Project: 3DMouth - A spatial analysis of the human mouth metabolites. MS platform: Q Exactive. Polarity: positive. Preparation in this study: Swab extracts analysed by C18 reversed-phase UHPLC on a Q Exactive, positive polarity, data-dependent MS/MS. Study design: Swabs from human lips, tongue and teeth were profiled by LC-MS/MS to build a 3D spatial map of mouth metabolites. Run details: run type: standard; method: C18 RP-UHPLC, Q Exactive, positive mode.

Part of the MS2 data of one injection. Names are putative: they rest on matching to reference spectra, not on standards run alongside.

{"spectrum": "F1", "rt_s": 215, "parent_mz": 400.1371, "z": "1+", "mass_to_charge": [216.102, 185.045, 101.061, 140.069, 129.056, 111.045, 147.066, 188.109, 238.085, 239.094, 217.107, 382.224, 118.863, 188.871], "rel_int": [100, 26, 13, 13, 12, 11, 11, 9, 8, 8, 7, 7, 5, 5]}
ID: Ion formula C19H23NNaO7+; adduct and structure open. Another ion of the same compound would help confirm this.
Assigned peaks: 101.061: C5H9O2+; 111.045: C6H7O2+; 129.056: C6H9O3+; 140.069: C5H11NNaO2+; 147.066: C6H11O4+; 185.045: C8H9O5+; 188.109: C12H14NO+; 238.085: C13H13NNaO2+ (C6H10O5 lost); 239.094: C12H15O5+ (C7H8NNaO2 lost)

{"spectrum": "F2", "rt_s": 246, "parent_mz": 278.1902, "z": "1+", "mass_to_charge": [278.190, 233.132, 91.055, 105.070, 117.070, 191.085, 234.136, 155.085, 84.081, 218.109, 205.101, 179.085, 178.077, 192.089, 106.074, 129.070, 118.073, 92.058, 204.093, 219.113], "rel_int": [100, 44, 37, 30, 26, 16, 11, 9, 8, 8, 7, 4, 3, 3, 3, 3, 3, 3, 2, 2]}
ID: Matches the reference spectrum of Amitriptyline. Formula C20H23N, ion [M+H]+, structure CN(C)CCC=C1c2ccccc2CCc2ccccc21. Belongs to Dibenzocycloheptenes.
Assigned peaks: 84.081: C5H10N+ (C15H14 lost); 91.055: C7H7+ benzyl/tropylium; 105.070: C8H9+ (C12H15N lost); 117.070: C9H9+ (C11H15N lost); 129.070: C10H9+ (C10H15N lost); 155.085: C12H11+ (C8H13N lost); 179.085: C14H11+ (C6H13N lost); 191.085: C15H11+ (C5H13N lost); 205.101: C16H13+ (piece *C=C1c2ccccc2CCc2ccccc21); 233.132: C18H17+ (C2H7N lost); 278.190: C20H24N+ precursor

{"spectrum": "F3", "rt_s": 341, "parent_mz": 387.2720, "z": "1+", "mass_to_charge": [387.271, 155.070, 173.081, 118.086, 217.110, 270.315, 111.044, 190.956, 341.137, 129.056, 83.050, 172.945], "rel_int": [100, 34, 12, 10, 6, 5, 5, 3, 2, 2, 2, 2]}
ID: Ion C19H40NaO6+, likely [M+Na]+ of C19H40O6; structure open. Class: Organooxygen compounds. Another ion of the same compound would help confirm this.
Assigned peaks: 83.050: C5H7O+; 111.044: C6H7O2+; 129.056: C6H9O3+; 155.070: C8H11O3+; 387.271: C19H40NaO6+ precursor

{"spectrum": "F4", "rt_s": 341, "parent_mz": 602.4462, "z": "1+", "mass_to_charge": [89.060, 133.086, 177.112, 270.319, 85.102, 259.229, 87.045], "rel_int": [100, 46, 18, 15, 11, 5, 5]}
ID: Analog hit: Polidocanol | CCCCCCCCCCCCOCCOCCOCCOCCOCCOCCOCCOCCOCCO | [M+NH4]+ | delta +1.9793 | +O -CH2. Ion C29H64NO11+, neutral C29H60O11. The link is tentative.
Assigned peaks: 85.102: C6H13+; 87.045: C4H7O2+; 89.060: C4H9O2+; 133.086: C6H13O3+; 177.112: C8H17O4+; 259.229: C15H31O3+

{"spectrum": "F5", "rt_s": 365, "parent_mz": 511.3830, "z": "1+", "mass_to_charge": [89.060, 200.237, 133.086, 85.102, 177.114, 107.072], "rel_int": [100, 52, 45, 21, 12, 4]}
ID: Ion formula C26H55O9+; adduct and structure open. Class: Organooxygen compounds.
Assigned peaks: 85.102: C6H13+; 89.060: C4H9O2+; 107.072: C4H11O3+; 133.086: C6H13O3+; 177.114: C8H17O4+

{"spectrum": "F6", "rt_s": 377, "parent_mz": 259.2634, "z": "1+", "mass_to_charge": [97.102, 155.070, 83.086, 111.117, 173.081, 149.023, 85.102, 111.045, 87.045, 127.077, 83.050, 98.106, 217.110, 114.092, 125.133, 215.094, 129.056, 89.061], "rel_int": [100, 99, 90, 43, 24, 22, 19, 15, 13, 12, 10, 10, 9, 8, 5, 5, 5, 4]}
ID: Ion C16H35O2+, likely [M+H]+ of C16H34O2; structure open. Class: Fatty Acyls.
Assigned peaks: 83.086: C6H11+ (C10H24O2 lost); 85.102: C6H13+ (C10H22O2 lost); 97.102: C7H13+ (C9H22O2 lost); 111.117: C8H15+ (C8H20O2 lost); 125.133: C9H17+ (C7H18O2 lost)
Ranked candidates for C16H34O2 [M+H]+: 1,16-Hexadecanediol, OCCCCCCCCCCCCCCCCO (8%); hexadecane-1,8-diol, CCCCCCCCC(O)CCCCCCCO (7%); hexadecane-1,9-diol, CCCCCCCC(O)CCCCCCCCO (in silico) (4%); hexadecane-1,12-diol, CCCCC(O)CCCCCCCCCCCO (3%); hexadecane-1,6-diol, CCCCCCCCCCC(O)CCCCCO (in silico) (3%); something else (75%)

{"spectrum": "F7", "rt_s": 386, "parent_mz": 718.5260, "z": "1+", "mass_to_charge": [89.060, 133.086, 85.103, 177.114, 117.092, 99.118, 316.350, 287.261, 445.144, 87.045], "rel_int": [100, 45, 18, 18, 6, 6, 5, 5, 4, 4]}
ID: Ion C35H76NO13+, likely [M+NH4]+ of C35H72O13; structure open. Class: Organooxygen compounds.
Assigned peaks: 85.103: C6H13+; 87.045: C4H7O2+; 89.060: C4H9O2+; 99.118: C7H15+; 117.092: C6H13O2+; 133.086: C6H13O3+; 177.114: C8H17O4+; 287.261: C17H35O3+
Ranked candidates for C35H72O13 [M+NH4]+: CCCCCCCCCCCOCCOCCOCCOCCOCCOCCOCCOCCOCCOCCOCCOCCO (48%); something else (52%)

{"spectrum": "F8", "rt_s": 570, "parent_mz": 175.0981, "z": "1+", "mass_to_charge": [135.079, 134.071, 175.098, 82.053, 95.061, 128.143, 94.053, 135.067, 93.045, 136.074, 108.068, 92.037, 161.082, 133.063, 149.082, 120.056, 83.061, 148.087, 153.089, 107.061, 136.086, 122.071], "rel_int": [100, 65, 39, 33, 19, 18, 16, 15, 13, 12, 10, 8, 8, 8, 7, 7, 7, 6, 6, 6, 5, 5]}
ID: Ion formula C9H11N4+; adduct and structure open.
Assigned peaks: 83.061: C4H7N2+ (C5H4N2 lost); 93.045: C5H5N2+ (C4H6N2 lost); 95.061: C5H7N2+ (C4H4N2 lost); 107.061: C6H7N2+ (C3H4N2 lost); 120.056: C6H6N3+ (C3H5N lost); 122.071: C6H8N3+ (C3H3N lost); 134.071: C7H8N3+ (C2H3N lost); 135.067: C6H7N4+ (C3H4 lost); 148.087: C8H10N3+ (HCN lost); 149.082: C7H9N4+ (C2H2 lost); 161.082: C8H9N4+ (CH2 lost); 175.098: C9H11N4+ precursor
